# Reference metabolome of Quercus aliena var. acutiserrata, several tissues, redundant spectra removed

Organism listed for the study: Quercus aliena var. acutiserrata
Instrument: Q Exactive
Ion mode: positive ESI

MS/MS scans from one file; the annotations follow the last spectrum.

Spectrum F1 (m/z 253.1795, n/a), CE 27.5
strong (>30%): 107.0858 [C8H11+ (C7H14O3 lost)] 121.0648 [C8H9O+ (C7H16O2 lost)] 135.0804 [C9H11O+ (C6H14O2 lost)] 177.1273 [C12H17O+ (C3H8O2 lost)] 217.1226 217.1579 [C15H21O+ (2 H2O lost)] 235.1688 [C15H23O2+ (H2O lost)] 253.1791 [C15H25O3+ (precursor)]
medium (5-30%): 59.0500 69.0706 79.0548 [C6H7+ (C9H18O3 lost)] 81.0704 [C6H9+ (C9H16O3 lost)] 93.0703 [C7H9+ (C8H16O3 lost)] 95.0860 [C7H11+ (C8H14O3 lost)] 97.0651 [C6H9O+ (C9H16O2 lost)] 98.9845 105.0702 [C8H9+ (C7H16O3 lost)] 109.0650 [C7H9O+ (C8H16O2 lost)] 109.1014 [C8H13+ (C7H12O3 lost)] 111.0806 [C7H11O+ (C8H14O2 lost)] 113.0600 119.0857 [C9H11+ (C6H14O3 lost)] 121.1012 [C9H13+ (C6H12O3 lost)] 133.1012 [C10H13+ (C5H12O3 lost)] 143.0854 147.1168 [C11H15+ (C4H10O3 lost)] 157.1010 [C12H13+ (C3H12O3 lost)] 161.0963 171.1165 [C13H15+ (C2H10O3 lost)] 175.1119 [C12H15O+ (C3H10O2 lost)] 175.1478 [C13H19+ (C2H6O3 lost)] 189.1272 [C13H17O+ (C2H8O2 lost)] 189.1633 [C14H21+ (CH2O2 + H2O lost)] 192.1142 199.1115 235.1335
Spectrum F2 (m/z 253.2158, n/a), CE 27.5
strong (>30%): 55.0550 [C4H7+ (C12H22O2 lost)] 67.0549 [C5H7+ (C11H22O2 lost)] 69.0705 [C5H9+ (C11H20O2 lost)] 81.0704 [C6H9+ (C10H20O2 lost)] 83.0860 [C6H11+ (C10H18O2 lost)] 93.0703 [C7H9+ (C9H20O2 lost)] 95.0859 [C7H11+ (C9H18O2 lost)] 97.1015 [C7H13+ (C9H16O2 lost)] 98.9845 109.1014 [C8H13+ (C8H16O2 lost)] 133.1011 [C10H13+ (C6H16O2 lost)] 135.1166 [C10H15+ (C6H14O2 lost)] 217.1947 [C16H25+ (2 H2O lost)] 235.2050 [C16H27O+ (H2O lost)] 253.2160 [C16H29O2+ (precursor)]
medium (5-30%): 57.0707 [C4H9+ (C12H20O2 lost)] 79.0548 [C6H7+ (C10H22O2 lost)] 85.0653 [C5H9O+ (C11H20O lost)] 91.0546 [C7H7+ (C9H22O2 lost)] 97.0651 [C6H9O+ (C10H20O lost)] 105.0702 [C8H9+ (C8H20O2 lost)] 107.0858 [C8H11+ (C8H18O2 lost)] 111.1170 [C8H15+ (C8H14O2 lost)] 119.0856 [C9H11+ (C7H18O2 lost)] 121.1012 [C9H13+ (C7H16O2 lost)] 123.1169 [C9H15+ (C7H14O2 lost)] 137.0962 [C9H13O+ (C7H16O lost)] 137.1324 [C10H17+ (C6H12O2 lost)] 139.1116 [C9H15O+ (C7H14O lost)] 147.1165 151.1115 [C10H15O+ (C6H14O lost)] 151.1482 [C11H19+ (C5H10O2 lost)] 153.1271 [C10H17O+ (C6H12O lost)] 161.1324 165.1273 [C11H17O+ (C5H12O lost)] 193.1949 [C14H25+ (C2H4O2 lost)]
Spectrum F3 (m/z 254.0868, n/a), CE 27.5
strong (>30%): 159.0287 [C6H7O5+ (C2H9NO3 lost)] 219.0497 [C8H11O7+ (H2O + NH3 lost)]
medium (5-30%): 61.0292 [C2H5O2+ (C6H11NO6 lost)] 71.0135 [C3H3O2+ (C5H13NO6 lost)] 75.0447 [C3H7O2+ (C5H9NO6 lost)] 81.0340 [C5H5O+ (C3H11NO7 lost)] 87.0445 [C4H7O2+ (C4H9NO6 lost)] 98.9845 103.0393 [C4H7O3+ (C4H9NO5 lost)] 131.0338 [C5H7O4+ (C3H9NO4 lost)]
weak (<5%): 153.0180 [C7H5O4+ (CH11NO4 lost)]
Spectrum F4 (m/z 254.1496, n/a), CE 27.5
strong (>30%): 110.0715 [C5H8N3+ (C7H12O3 lost)] 163.1228 [C10H15N2+ (C2H5NO3 lost)] 208.1443 [C11H18N3O+ (CH2O2 lost)] 254.1488 [C12H20N3O3+ (precursor)]
medium (5-30%): 55.0547 [C4H7+ (C8H13N3O3 lost)] 56.9656 57.0340 [C3H5O+ (C9H15N3O2 lost)] 69.0342 [C4H5O+ (C8H15N3O2 lost)] 70.0655 [C4H8N+ (C8H12N2O3 lost)] 81.0341 [C5H5O+ (C7H15N3O2 lost)] 81.0705 [C6H9+ (C6H11N3O3 lost)] 83.0610 [C4H7N2+ (C8H13NO3 lost)] 85.0289 [C4H5O2+ (C8H15N3O lost)] 93.0450 [C5H5N2+ (C7H15NO3 lost)] 95.0608 [C5H7N2+ (C7H13NO3 lost)] 97.0288 [C5H5O2+ (C7H15N3O lost)] 98.0603 [C5H8NO+ (C7H12N2O2 lost)] 98.9754 98.9845 112.0760 116.9861 127.0388 [C6H7O3+ (C6H13N3 lost)] 153.0180 159.0289 190.1341 [C11H16N3+ (CH2O2 + H2O lost)] 195.1126 [C10H15N2O2+ (C2H5NO lost)] 213.0778
weak (<5%): 71.0132 [C3H3O2+ (C9H17N3O lost)] 73.0651 [C4H9O+ (C8H11N3O2 lost)] 79.0544 [C6H7+ (C6H13N3O3 lost)] 119.0184 134.9959 193.1329 [C11H17N2O+ (CH3NO2 lost)] 219.0494 231.0872 248.9910
Spectrum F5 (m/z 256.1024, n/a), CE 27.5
strong (>30%): 85.0289 [C4H5O2+ (C4H13NO6 lost)] 115.0390 [C5H7O3+ (C3H11NO5 lost)] 129.0182 [C5H5O4+ (C3H13NO4 lost)] 161.0441 [C6H9O5+ (C2H9NO3 lost)] 189.0391 [C7H9O6+ (CH9NO2 lost)] 251.0246
medium (5-30%): 55.0187 [C3H3O+] 57.0343 [C3H5O+ (C5H13NO7 lost)] 69.0341 [C4H5O+ (C4H13NO7 lost)] 73.0291 [C3H5O2+ (C5H13NO6 lost)] 87.0445 [C4H7O2+ (C4H11NO6 lost)] 97.0288 [C5H5O2+ (C3H13NO6 lost)] 100.0247 101.0237 [C4H5O3+ (C4H13NO5 lost)] 115.0244 117.0398 119.0190 124.0393 127.0390 [C6H7O3+ (C2H11NO5 lost)] 133.0345 135.0501 143.0337 [C6H7O4+ (C2H11NO4 lost)] 145.0343 157.0131 [C6H5O5+ (C2H13NO3 lost)] 158.0663 161.0294 168.0503 [C4H10NO6+ (C4H8O2 lost)] 171.0288 [C7H7O5+ (CH11NO3 lost)] 175.0537 184.0443 189.0239 203.0550 [C8H11O6+ (2 H2O + NH3 lost)] 207.0345 212.0401 [C5H10NO8+ (C3H8 lost)] 221.0662 [C8H13O7+ (H2O + NH3 lost)] 233.0138
Spectrum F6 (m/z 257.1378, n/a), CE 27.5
strong (>30%): 105.0701 [C8H9+ (C5H12O5 lost)] 133.0647 [C9H9O+ (C4H12O4 lost)] 137.0595 [C8H9O2+ (C5H12O3 lost)]
medium (5-30%): 57.0343 [C3H5O+] 69.0342 [C4H5O+ (C9H16O4 lost)] 81.0340 [C5H5O+ (C8H16O4 lost)] 85.0289 [C4H5O2+ (C9H16O3 lost)] 95.0131 [C5H3O2+ (C8H18O3 lost)] 109.0288 [C6H5O2+ (C7H16O3 lost)] 113.0235 [C5H5O3+ (C8H16O2 lost)] 113.0598 [C6H9O2+ (C7H12O3 lost)] 165.0908 [C10H13O2+ (C3H8O3 lost)] 183.1014 [C10H15O3+ (C3H6O2 lost)]
weak (<5%): 71.0499 [C4H7O+ (C9H14O4 lost)] 79.0547 [C6H7+ (C7H14O5 lost)] 127.0390 [C6H7O3+ (C7H14O2 lost)]
Spectrum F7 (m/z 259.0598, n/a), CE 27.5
strong (>30%): 141.0697 [C11H9+ (C3H2O5 lost)] 197.0595 [C13H9O2+ (CH2O3 lost)] 213.0544 [C13H9O3+ (CH2O2 lost)] 259.0598 [C14H11O5+ (precursor)]
medium (5-30%): 115.0544 [C9H7+ (C5H4O5 lost)] 153.0181 157.0645 [C11H9O+ (C3H2O4 lost)] 169.0646 [C12H9O+ (C2H2O4 lost)] 185.0595 [C12H9O2+ (C2H2O3 lost)] 199.0387 215.0699 241.0491 [C14H9O4+ (H2O lost)]
weak (<5%): 68.9978 129.0697 [C10H9+ (C4H2O5 lost)] 139.0537 155.0487 168.0568 171.0437 184.0511 242.0556
Spectrum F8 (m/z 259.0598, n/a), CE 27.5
strong (>30%): 141.0697 [C11H9+ (C3H2O5 lost)] 153.0181 [C7H5O4+ (C7H6O lost)] 197.0595 [C13H9O2+ (CH2O3 lost)] 213.0544 [C13H9O3+ (CH2O2 lost)] 259.0598 [C14H11O5+ (precursor)]
medium (5-30%): 115.0543 [C9H7+ (C5H4O5 lost)] 157.0648 [C11H9O+ (C3H2O4 lost)] 169.0647 [C12H9O+ (C2H2O4 lost)] 185.0594 [C12H9O2+ (C2H2O3 lost)] 199.0389 [C12H7O3+ (C2H4O2 lost)] 215.0701 [C13H11O3+ (CO2 lost)] 241.0491 [C14H9O4+ (H2O lost)]
weak (<5%): 68.9977 [C3HO2+ (C11H10O3 lost)] 69.0705 97.0288 [C5H5O2+ (C9H6O3 lost)] 129.0698 [C10H9+ (C4H2O5 lost)] 155.0490 [C11H7O+ (C3H4O4 lost)] 168.0562 171.0440 [C11H7O2+ (C3H4O3 lost)] 242.0570

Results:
F1 (253.1795): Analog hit: Rupestonic acid | C=C(C(=O)O)C1CCC(C)C2CC(=O)C(C)=C2C1 | [M+H]+ | delta +4.0313 | +H4. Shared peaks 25, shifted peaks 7. Formula C15H24O3, [M+H]+. The link is tentative.
F2 (253.2158): Ion formula C16H29O2+; adduct and structure open. Class: Fatty Acyls.
F3 (254.0868): Ion C8H16NO8+, likely [M+NH4]+ of C8H12O8; structure open.
Chance of each structure for C8H12O8 [M+NH4]+: COC(=O)C(O)C(O)(C(=O)OC)C(=O)OC (in silico): 0.13 | COC(=O)C(O)C(O)(CC(=O)O)C(=O)OC: 0.09 | none of these: 0.78
F4 (254.1496): Ion C12H20N3O3+, likely [M+H]+ of C12H19N3O3; structure open. Class: Carboxylic acids and derivatives.
F5 (256.1024): Ion formula C8H18NO8+; adduct and structure open.
F6 (257.1378): Ion C13H21O5+, likely [M+H]+ of C13H20O5; structure open.
Chance of each structure for C13H20O5 [M+H]+: 2-[4-(3-Hydroxypropyl)-2-methoxyphenoxy]-1,3-propanediol, COc1cc(CCCO)ccc1OC(CO)CO: 0.50 | none of these: 0.50
F7 (259.0598): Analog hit: Alternaphenol B | Cc1cc(O)c2c(=O)c3c(O)cccc3c(=O)oc2c1 | [M+H]+ | delta -12.0000 | -C. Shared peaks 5, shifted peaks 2. Formula C14H10O5, [M+H]+. Treat the relationship as a lead only.
F8 (259.0598): Ion formula C14H11O5+; adduct and structure open.
